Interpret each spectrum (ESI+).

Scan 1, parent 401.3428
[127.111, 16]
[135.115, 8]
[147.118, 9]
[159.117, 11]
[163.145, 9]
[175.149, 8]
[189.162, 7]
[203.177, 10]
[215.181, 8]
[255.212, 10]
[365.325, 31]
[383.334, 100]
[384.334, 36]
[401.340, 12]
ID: Composition C27H45O2+; not identified further. (p = 0.99). RT = 318 s.
Peaks: 127.111 = C8H15O+; 147.118 = C11H15+; 159.117 = C12H15+; 175.149 = C13H19+; 189.162 = C14H21+; 203.177 = C15H23+; 255.212 = C19H27+; 383.334 = C27H43O+ (H2O lost); 401.340 = C27H45O2+ precursor
Structure candidates, most likely first: alfacalcidol, C=C1C(=CC=C2CCCC3(C)C2CCC3C(C)CCCC(C)C)CC(O)CC1O as [M+H]+, p=0.25; 7alpha,25-dihydroxycholesterol, CC(CCCC(C)(C)O)C1CCC2C3C(O)C=C4CC(O)CCC4(C)C3CCC12C as [M+H-H2O]+, p=0.10; 3beta-hydroxy-5-cholesten-26-al, CC(C=O)CCCC(C)C1CCC2C3CC=C4CC(O)CCC4(C)C3CCC12C as [M+H]+, p=0.09; 20,22-dihydroxycholesterol, CC(C)CCC(O)C(C)(O)C1CCC2C3CC=C4CC(O)CCC4(C)C3CCC21C as [M+H-H2O]+, p=0.04; other, p=0.52

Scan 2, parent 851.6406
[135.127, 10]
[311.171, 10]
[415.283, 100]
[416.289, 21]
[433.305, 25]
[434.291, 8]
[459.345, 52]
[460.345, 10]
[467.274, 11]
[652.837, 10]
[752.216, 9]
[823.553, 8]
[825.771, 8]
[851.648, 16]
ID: Not annotated. RT = 318 s

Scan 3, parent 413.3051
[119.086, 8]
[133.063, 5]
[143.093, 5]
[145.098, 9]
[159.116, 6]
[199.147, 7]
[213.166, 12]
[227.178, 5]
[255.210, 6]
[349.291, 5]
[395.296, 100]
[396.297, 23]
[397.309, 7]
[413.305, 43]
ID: Composition C27H41O3+; not identified further. (p = 0.96). RT = 321 s.
Peaks: 119.086 = C9H11+; 159.116 = C12H15+; 199.147 = C15H19+; 227.178 = C17H23+; 255.210 = C19H27+; 349.291 = C26H37+ (CH2O2 + H2O lost); 395.296 = C27H39O2+ (H2O lost); 413.305 = C27H41O3+ precursor
Structure candidates for C27H40O3 [M+H]+, most likely first: CC(CO)CC1=C2CC3C4CC=C5CC(O)CCC5(C)C4CCC3(C)C2C(C)C1=O, p=0.14; other, p=0.86

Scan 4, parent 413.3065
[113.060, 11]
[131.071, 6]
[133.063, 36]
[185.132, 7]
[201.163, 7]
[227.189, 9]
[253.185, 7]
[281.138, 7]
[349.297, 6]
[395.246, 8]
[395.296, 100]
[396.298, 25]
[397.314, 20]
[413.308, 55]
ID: Ion formula probably C27H41O3+. (p = 0.87). RT = 322 s.
Peaks: 113.060 = C6H9O2+; 131.071 = C6H11O3+; 133.063 = C9H9O+; 185.132 = C14H17+; 201.163 = C15H21+; 395.296 = C27H39O2+ (H2O lost); 413.308 = C27H41O3+ precursor

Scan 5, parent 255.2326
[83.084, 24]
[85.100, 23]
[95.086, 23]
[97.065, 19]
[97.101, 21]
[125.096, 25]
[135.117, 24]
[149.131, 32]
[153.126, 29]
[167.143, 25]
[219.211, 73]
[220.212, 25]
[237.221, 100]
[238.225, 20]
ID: Composition C16H31O2+; not identified further. (p = 1.00). RT = 341 s.
Peaks: 83.084 = C6H11+; 85.100 = C6H13+; 95.086 = C7H11+; 97.065 = C6H9O+; 97.101 = C7H13+; 125.096 = C8H13O+; 135.117 = C10H15+; 153.126 = C10H17O+; 167.143 = C11H19O+ (C5H12O lost); 219.211 = C16H27+ (2 H2O lost); 237.221 = C16H29O+ (H2O lost)

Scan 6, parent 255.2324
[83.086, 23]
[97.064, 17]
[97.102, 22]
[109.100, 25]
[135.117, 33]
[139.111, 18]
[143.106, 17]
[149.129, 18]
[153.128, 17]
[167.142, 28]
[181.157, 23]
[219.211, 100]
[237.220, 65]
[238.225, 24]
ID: Composition C16H31O2+; not identified further. (p = 1.00). RT = 342 s.
Peaks: 83.086 = C6H11+; 97.064 = C6H9O+; 97.102 = C7H13+; 109.100 = C8H13+; 135.117 = C10H15+; 139.111 = C9H15O+; 143.106 = C8H15O2+; 153.128 = C10H17O+; 167.142 = C11H19O+ (C5H12O lost); 181.157 = C12H21O+ (C4H10O lost); 219.211 = C16H27+ (2 H2O lost); 237.220 = C16H29O+ (H2O lost)

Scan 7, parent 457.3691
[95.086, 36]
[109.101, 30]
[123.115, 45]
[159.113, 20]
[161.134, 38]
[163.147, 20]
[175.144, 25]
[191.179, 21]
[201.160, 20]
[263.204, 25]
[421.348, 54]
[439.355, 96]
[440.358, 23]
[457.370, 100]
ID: Composition C30H49O3+; not identified further. (p = 0.99). RT = 342 s.
Peaks: 95.086 = C7H11+; 109.101 = C8H13+; 163.147 = C12H19+; 191.179 = C14H23+; 421.348 = C30H45O+ (2 H2O lost); 439.355 = C30H47O2+ (H2O lost); 457.370 = C30H49O3+ precursor

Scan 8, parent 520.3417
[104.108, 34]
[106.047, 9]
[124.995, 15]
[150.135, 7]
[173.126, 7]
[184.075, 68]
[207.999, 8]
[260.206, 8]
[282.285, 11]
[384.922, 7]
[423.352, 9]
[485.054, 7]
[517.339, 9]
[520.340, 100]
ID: Level 3: LPC 18:2 | C26H50NO7P | [M+H]+. Double-bond position and branching are not determined. RT = 351 s.
Peaks: 104.108 = C5H14NO+; 207.999 = C5H7NO6P+; 520.340 = C26H51NO7P+ precursor

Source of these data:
Sample origin: Homo sapiens
Instrument: impact
Extract: ethanol-water (9:1)
Clinical group: healthy
Method: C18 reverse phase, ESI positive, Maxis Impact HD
Time: day 12
Material: feces
Study: Malawi Legume Study
